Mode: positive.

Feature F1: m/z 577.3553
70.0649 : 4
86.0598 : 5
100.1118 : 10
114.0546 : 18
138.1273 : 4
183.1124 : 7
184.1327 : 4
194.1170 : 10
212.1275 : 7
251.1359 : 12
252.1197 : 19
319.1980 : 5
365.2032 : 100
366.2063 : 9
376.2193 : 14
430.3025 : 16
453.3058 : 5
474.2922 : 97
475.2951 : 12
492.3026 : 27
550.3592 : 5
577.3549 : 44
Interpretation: Fragment formulas: 492.3026 C24H43N3NaO6+, 474.2922 C24H41N3NaO5+, 252.1197 C11H19NNaO4+, 114.0546 C5H8NO2+. Likely formula C28H50N4O7 ([M+Na]+, ion C28H50N4NaO7+). Retention 300 s.

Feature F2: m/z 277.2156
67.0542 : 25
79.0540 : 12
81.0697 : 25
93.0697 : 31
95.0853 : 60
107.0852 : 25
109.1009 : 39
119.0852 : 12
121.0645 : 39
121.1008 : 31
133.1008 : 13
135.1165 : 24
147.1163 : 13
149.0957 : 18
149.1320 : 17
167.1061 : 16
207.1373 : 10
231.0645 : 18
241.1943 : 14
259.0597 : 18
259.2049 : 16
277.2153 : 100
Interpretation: Peaks explained: 121.0645 C8H9O+, 109.1009 C8H13+, 95.0853 C7H11+, 93.0697 C7H9+. Composition C18H29O2+; not identified further. Retention 293 s.

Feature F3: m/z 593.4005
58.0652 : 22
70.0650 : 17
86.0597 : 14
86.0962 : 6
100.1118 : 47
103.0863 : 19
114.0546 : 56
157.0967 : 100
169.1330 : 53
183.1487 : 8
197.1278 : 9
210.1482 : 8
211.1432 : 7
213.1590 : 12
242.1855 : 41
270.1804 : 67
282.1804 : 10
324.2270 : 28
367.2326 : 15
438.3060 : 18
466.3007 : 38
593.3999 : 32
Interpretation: Fragments: 270.1804 C13H24N3O3+, 157.0967 C7H13N2O2+. Likely formula C30H52N6O6 ([M+H]+, ion C30H53N6O6+). Retention 298 s.

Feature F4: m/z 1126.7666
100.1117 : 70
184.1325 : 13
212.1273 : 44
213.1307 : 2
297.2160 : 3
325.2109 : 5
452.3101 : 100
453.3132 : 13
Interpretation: Composition C56H104N9O14+; not identified further. Another ion of the same compound would help confirm this. Retention 289 s.

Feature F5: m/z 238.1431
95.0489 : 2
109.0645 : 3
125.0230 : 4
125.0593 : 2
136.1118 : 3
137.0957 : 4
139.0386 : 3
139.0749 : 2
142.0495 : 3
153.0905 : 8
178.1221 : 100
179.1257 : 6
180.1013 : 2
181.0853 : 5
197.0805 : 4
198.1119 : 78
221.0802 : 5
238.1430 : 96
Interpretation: Main product ions: 198.1119 C10H16NO3+, 178.1221 C11H16NO+. Composition C13H20NO3+; not identified further. Retention 292 s.

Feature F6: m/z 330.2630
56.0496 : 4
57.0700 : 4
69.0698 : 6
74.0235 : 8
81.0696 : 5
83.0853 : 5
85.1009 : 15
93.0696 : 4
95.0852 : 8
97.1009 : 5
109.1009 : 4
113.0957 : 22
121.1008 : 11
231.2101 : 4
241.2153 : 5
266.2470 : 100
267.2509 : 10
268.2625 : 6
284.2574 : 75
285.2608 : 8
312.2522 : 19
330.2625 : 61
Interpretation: Likely formula C18H35NO4 ([M+H]+, ion C18H36NO4+). Retention 300 s.
Structure candidates for C18H35NO4 [M+H]+, most likely first: 2-aminooctadecanedioic acid, NC(CCCCCCCCCCCCCCCC(=O)O)C(=O)O, p=0.19 | other, p=0.81

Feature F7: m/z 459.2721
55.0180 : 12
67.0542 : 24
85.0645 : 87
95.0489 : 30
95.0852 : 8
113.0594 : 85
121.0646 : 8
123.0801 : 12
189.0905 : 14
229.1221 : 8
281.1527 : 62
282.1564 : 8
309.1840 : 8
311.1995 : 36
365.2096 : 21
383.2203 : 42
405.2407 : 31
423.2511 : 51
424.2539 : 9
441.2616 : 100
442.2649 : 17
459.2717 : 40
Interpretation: Main product ions: 441.2616 C27H37O5+, 113.0594 C6H9O2+, 85.0645 C5H9O+. Composition C27H39O6+; not identified further. Retention 288 s.

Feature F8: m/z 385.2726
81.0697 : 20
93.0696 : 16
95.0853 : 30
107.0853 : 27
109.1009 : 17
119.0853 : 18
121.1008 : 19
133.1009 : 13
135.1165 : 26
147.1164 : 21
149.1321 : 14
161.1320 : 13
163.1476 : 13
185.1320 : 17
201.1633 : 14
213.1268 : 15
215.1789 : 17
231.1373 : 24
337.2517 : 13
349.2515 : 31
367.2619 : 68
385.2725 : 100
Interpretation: Main product ions: 367.2619 C25H35O2+, 349.2515 C25H33O+, 231.1373 C15H19O2+, 135.1165 C10H15+, 107.0853 C8H11+, 95.0853 C7H11+. Composition C25H37O3+; not identified further. Retention 295 s.

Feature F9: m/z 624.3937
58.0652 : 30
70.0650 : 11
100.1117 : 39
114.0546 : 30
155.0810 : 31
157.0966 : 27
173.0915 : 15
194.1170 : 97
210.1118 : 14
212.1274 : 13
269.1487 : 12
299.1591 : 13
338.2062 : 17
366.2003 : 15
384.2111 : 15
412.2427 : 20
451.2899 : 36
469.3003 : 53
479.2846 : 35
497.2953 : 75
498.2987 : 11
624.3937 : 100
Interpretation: Main product ions: 497.2953 C24H41N4O7+, 469.3003 C23H41N4O6+, 194.1170 C11H16NO2+, 100.1117 C6H14N+. Likely formula C31H53N5O8 ([M+H]+, ion C31H54N5O8+). Retention 293 s.

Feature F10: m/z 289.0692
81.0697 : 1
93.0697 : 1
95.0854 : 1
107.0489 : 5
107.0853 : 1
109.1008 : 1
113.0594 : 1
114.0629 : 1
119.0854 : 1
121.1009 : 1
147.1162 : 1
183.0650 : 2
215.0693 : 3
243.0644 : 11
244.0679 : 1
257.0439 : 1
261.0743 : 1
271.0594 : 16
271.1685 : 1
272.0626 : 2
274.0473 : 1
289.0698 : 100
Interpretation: Fragment formulas: 271.0594 C15H11O5+, 243.0644 C14H11O4+. Composition C15H13O6+; not identified further. Possibly formed in the source. Retention 293 s.

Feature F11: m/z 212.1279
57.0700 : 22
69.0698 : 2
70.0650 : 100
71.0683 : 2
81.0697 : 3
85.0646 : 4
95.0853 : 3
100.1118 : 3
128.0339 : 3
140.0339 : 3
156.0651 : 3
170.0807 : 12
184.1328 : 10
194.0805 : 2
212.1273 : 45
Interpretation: Fragments: 184.1328 C10H18NO2+, 170.0807 C8H12NO3+, 70.0650 C4H8N+, 57.0700 C4H9+. Composition C11H18NO3+; not identified further. Possibly formed in the source. Retention 291 s.

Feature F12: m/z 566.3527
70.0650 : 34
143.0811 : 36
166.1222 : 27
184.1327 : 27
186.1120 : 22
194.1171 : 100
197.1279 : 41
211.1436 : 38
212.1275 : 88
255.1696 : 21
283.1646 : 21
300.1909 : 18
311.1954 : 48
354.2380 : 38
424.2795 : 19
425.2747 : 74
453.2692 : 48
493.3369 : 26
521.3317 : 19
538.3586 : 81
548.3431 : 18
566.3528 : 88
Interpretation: Fragments: 538.3586 C27H48N5O6+, 425.2747 C21H37N4O5+, 212.1275 C11H18NO3+, 194.1171 C11H16NO2+. Likely formula C28H47N5O7 ([M+H]+, ion C28H48N5O7+). Likely class: Peptidomimetics. Retention 287 s.
Structure candidates for C28H47N5O7 [M+H]+, most likely first: CCC(C)C1NC(=O)C2CCCN2C(=O)C(CC(C)C)OC(=O)CCNC(=O)C(C)NC(=O)C(C(C)C)NC1=O, p=0.43 | CCC(C)C1NC(=O)C2CCCN2C(=O)C(C(C)CC)OC(=O)CCNC(=O)C(C)NC(=O)C(C(C)C)NC1=O, p=0.05 | other, p=0.52

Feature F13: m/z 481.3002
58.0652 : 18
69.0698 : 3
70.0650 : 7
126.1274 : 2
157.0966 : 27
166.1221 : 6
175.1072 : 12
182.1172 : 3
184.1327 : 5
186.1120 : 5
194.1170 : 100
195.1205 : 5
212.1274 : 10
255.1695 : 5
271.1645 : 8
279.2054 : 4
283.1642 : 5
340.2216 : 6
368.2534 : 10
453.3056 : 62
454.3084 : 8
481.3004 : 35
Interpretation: Fragment formulas: 453.3056 C23H41N4O5+, 194.1170 C11H16NO2+, 157.0966 C7H13N2O2+. Likely formula C24H40N4O6 ([M+H]+, ion C24H41N4O6+). Likely class: Peptidomimetics. Retention 288 s.

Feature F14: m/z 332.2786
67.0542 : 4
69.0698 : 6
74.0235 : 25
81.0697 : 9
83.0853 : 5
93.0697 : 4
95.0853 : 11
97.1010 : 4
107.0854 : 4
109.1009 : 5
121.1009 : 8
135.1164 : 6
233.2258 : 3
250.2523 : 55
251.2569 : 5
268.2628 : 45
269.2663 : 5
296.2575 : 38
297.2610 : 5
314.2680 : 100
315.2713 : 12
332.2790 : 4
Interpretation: Fragment formulas: 314.2680 C18H36NO3+, 250.2523 C17H32N+. Likely formula C18H37NO4 ([M+H]+, ion C18H38NO4+). Retention 295 s.
Structure candidates for C18H37NO4 [M+H]+, most likely first: Simplifungin, CCCCCCC(O)CCCCCCCCC(O)C(N)C(=O)O, p=0.10 | CCCCCCCCCCCCCC(O)CC(O)C(N)C(=O)O (in silico), p=0.03 | other, p=0.87

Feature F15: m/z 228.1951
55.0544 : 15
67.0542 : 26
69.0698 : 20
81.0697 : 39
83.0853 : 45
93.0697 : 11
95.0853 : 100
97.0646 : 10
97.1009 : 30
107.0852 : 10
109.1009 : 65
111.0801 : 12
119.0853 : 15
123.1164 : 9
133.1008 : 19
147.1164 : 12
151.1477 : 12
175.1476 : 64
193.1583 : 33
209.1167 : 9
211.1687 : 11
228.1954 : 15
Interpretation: Fragments: 175.1476 C13H19+, 109.1009 C8H13+, 95.0853 C7H11+. Composition C13H26NO2+; not identified further. Retention 292 s.

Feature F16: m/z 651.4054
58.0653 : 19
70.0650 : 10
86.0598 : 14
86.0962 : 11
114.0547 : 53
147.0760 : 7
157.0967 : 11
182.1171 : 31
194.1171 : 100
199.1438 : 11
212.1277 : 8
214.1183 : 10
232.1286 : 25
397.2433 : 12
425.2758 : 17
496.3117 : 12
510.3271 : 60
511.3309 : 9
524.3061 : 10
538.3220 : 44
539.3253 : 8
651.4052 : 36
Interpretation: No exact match. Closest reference: Destruxin B, CCC(C)C1NC(=O)C2CCCN2C(=O)C(CC(C)C)OC(=O)CCNC(=O)C(C)N(C)C(=O)C(C(C)C)N(C)C1=O ([M+H]+ 594.3861), shifted by +57.0215 (+C2H3NO). (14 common, 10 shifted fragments) Likely C32H54N6O8, observed as [M+H]+. The scaffold is a hypothesis. Retention 298 s.

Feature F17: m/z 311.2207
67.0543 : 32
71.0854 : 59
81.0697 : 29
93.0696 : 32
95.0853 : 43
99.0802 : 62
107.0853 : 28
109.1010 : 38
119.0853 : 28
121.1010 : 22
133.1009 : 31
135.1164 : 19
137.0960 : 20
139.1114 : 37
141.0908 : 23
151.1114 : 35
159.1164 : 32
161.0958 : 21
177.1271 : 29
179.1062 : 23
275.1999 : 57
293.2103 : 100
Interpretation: Assigned ions: 293.2103 C18H29O3+, 275.1999 C18H27O2+, 99.0802 C6H11O+, 71.0854 C5H11+. Composition C18H31O4+; not identified further. Retention 295 s.

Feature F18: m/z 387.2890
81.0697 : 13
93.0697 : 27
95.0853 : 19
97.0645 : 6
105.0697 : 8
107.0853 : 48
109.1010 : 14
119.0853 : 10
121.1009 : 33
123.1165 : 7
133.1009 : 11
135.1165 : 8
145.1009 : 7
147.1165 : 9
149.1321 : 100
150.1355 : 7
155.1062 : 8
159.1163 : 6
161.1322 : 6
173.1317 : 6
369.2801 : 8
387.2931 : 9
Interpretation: Peaks explained: 149.1321 C11H17+, 121.1009 C9H13+, 109.1010 C8H13+, 107.0853 C8H11+, 95.0853 C7H11+, 93.0697 C7H9+. Tentative composition C25H39O3+. Retention 286 s.

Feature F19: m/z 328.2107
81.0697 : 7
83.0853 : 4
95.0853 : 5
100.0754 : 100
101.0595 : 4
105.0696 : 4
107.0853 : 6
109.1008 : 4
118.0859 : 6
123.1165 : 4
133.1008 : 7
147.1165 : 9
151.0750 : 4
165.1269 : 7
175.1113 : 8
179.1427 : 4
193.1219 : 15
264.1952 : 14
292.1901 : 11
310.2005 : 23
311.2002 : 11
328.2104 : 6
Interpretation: Fragments: 310.2005 C17H28NO4+, 100.0754 C5H10NO+. Composition C17H30NO5+; not identified further. Retention 297 s.

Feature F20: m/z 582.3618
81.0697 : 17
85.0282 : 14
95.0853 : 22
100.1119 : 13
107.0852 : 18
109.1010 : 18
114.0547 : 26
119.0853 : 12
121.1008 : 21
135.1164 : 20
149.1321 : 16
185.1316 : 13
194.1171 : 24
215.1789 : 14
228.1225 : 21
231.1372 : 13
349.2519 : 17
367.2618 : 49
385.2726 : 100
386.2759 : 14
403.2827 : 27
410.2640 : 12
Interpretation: Assigned ions: 403.2827 C25H39O4+, 385.2726 C25H37O3+, 194.1171 C11H16NO2+, 95.0853 C7H11+. Composition C31H52NO9+; not identified further. Retention 296 s.

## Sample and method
Organism: Alternaria
Mass spectrometer: Q Exactive
Preparation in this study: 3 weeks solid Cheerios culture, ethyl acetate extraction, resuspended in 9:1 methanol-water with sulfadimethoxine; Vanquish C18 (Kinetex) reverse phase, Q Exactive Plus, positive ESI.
Sample: extract: ethyl acetate; time: 3 weeks; method: C18 reverse phase, positive ESI, Q Exactive; material: fungal culture extract
Project: Chemical and Genetic Fungal Diversity
Tags: LCMS, ALTERNARIA
